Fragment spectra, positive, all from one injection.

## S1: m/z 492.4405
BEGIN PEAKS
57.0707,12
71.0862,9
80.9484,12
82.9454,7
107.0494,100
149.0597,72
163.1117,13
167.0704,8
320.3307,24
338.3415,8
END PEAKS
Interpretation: Likely formula C31H54O3 ([M+NH4]+, ion C31H58NO3+). Estimated probability 0.99. tR 24.7 min.
Possible structures for C31H54O3 [M+NH4]+ (probability): octadecyl 3-(3-tert-butyl-4-hydroxyphenyl)propanoate, CCCCCCCCCCCCCCCCCCOC(=O)CCc1ccc(O)c(C(C)(C)C)c1 (15%); tetradecyl 3-(3,5-ditert-butyl-4-hydroxyphenyl)propanoate, CCCCCCCCCCCCCCOC(=O)CCc1cc(C(C)(C)C)c(O)c(C(C)(C)C)c1 (15%); not listed (70%)
Assigned peaks: 57.0707 = C4H9+; 71.0862 = C5H11+; 107.0494 = C7H7O+; 149.0597 = C9H9O2+; 163.1117 = C11H15O+; 167.0704 = C9H11O3+; 338.3415 = C22H44NO+

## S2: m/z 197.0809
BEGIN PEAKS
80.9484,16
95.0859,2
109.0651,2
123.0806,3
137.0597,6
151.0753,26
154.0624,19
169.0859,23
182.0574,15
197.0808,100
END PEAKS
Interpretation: Ion formula C10H13O4+; adduct and structure open. Estimated probability 1.00. tR 25.2 min.
Assigned peaks: 95.0859 = C7H11+; 109.0651 = C7H9O+ (loss of C3H4O3); 123.0806 = C8H11O+ (loss of C2H2O3); 137.0597 = C8H9O2+ (loss of C2H4O2); 151.0753 = C9H11O2+ (loss of CH2O2); 154.0624 = C8H10O3+•; 169.0859 = C9H13O3+ (loss of CO); 182.0574 = C9H10O4+•; 197.0808 = C10H13O4+ precursor

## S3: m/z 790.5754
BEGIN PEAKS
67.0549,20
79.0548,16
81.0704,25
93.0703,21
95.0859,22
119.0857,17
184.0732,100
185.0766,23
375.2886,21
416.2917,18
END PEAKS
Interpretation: [M+H]+ of PC O-38:7, C46H80NO7P (rule-based lipid annotation). Only the total of carbons and double bonds is known. tR 24.6 min.
Assigned peaks: 67.0549 = C5H7+; 79.0548 = C6H7+; 81.0704 = C6H9+; 93.0703 = C7H9+; 95.0859 = C7H11+; 119.0857 = C9H11+; 184.0732 = C5H15NO4P+

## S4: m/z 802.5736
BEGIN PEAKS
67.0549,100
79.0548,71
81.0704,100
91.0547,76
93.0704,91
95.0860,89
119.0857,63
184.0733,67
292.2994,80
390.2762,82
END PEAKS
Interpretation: Ion formula C47H81NO7P+; adduct and structure open. Estimated probability 0.97. tR 24.7 min.
Assigned peaks: 67.0549 = C5H7+; 79.0548 = C6H7+; 81.0704 = C6H9+; 91.0547 = C7H7+; 93.0704 = C7H9+; 95.0860 = C7H11+; 119.0857 = C9H11+; 184.0733 = C5H15NO4P+; 390.2762 = C24H38O4+•

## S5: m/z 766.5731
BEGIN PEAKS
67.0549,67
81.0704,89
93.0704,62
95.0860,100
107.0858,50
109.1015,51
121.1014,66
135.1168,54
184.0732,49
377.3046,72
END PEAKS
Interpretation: Ion formula C44H81NO7P+; adduct and structure open. Estimated probability 0.92. tR 25.0 min.
Assigned peaks: 67.0549 = C5H7+; 81.0704 = C6H9+; 93.0704 = C7H9+; 95.0860 = C7H11+; 107.0858 = C8H11+; 109.1015 = C8H13+; 135.1168 = C10H15+; 184.0732 = C5H15NO4P+

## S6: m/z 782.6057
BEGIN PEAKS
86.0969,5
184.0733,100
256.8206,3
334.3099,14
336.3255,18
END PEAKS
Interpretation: Ion formula C45H85NO7P+; adduct and structure open. Estimated probability 0.97. tR 24.5 min.
Assigned peaks: 86.0969 = C5H12N+; 184.0733 = C5H15NO4P+

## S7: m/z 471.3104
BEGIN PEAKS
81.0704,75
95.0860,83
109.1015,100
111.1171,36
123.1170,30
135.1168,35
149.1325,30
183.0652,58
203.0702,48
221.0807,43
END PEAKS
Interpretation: Ion formula probably C29H43O5+. Estimated probability 0.90. tR 25.2 min.
Assigned peaks: 81.0704 = C6H9+; 95.0860 = C7H11+; 109.1015 = C8H13+; 111.1171 = C8H15+; 123.1170 = C9H15+; 135.1168 = C10H15+; 149.1325 = C11H17+; 183.0652 = C9H11O4+; 203.0702 = C12H11O3+; 221.0807 = C12H13O4+

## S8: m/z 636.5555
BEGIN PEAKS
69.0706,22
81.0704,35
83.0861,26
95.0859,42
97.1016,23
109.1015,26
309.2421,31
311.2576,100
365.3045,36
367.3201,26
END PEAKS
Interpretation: Lipid: DG 36:3 (C39H70O5, [M+NH4]+). tR 25.0 min.
Assigned peaks: 69.0706 = C5H9+; 81.0704 = C6H9+; 83.0861 = C6H11+; 95.0859 = C7H11+; 97.1016 = C7H13+; 109.1015 = C8H13+

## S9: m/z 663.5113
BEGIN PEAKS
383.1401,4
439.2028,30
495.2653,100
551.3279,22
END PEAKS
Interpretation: Not annotated. tR 25.1 min.

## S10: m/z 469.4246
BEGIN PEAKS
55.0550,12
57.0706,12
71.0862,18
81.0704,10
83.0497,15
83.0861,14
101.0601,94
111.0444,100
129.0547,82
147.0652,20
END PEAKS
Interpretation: Ion formula C29H57O4+; adduct and structure open. Class: Fatty Acyls. Estimated probability 0.96. tR 24.5 min.
Assigned peaks: 55.0550 = C4H7+; 57.0706 = C4H9+; 71.0862 = C5H11+; 81.0704 = C6H9+; 83.0497 = C5H7O+; 83.0861 = C6H11+; 101.0601 = C5H9O2+; 111.0444 = C6H7O2+; 129.0547 = C6H9O3+; 147.0652 = C6H11O4+

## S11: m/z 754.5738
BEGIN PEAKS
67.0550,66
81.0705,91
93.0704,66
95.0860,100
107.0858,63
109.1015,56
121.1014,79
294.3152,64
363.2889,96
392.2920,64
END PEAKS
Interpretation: Ion formula C43H81NO7P+; adduct and structure open. Estimated probability 1.00. tR 25.2 min.
Assigned peaks: 67.0550 = C5H7+; 81.0705 = C6H9+; 93.0704 = C7H9+; 95.0860 = C7H11+; 107.0858 = C8H11+; 109.1015 = C8H13+; 392.2920 = C24H40O4+•

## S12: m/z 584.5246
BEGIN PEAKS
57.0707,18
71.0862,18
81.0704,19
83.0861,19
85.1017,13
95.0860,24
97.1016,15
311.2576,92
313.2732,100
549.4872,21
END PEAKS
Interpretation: Level 3: DG 16:0_16:1 | C35H66O5 | [M+NH4]+. Chain lengths come from the fragments; sn-positions and double-bond positions are open. tR 24.7 min.
Assigned peaks: 57.0707 = C4H9+; 71.0862 = C5H11+; 81.0704 = C6H9+; 83.0861 = C6H11+; 85.1017 = C6H13+; 95.0860 = C7H11+; 97.1016 = C7H13+

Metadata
Organism listed for the study: Bathymodiolus antarcticus|1684310
Mass spectrometer: Q Exactive
Preparation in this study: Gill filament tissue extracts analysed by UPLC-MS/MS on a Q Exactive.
Study design: Spatial metabolomics of deep-sea mussel gill tissue hosting intracellular symbiotic bacteria. The UPLC-MS/MS assay profiles gill filament extracts from several Bathymodiolus and related mussel species, alongside blanks.
Run details: material: gill filament
Title: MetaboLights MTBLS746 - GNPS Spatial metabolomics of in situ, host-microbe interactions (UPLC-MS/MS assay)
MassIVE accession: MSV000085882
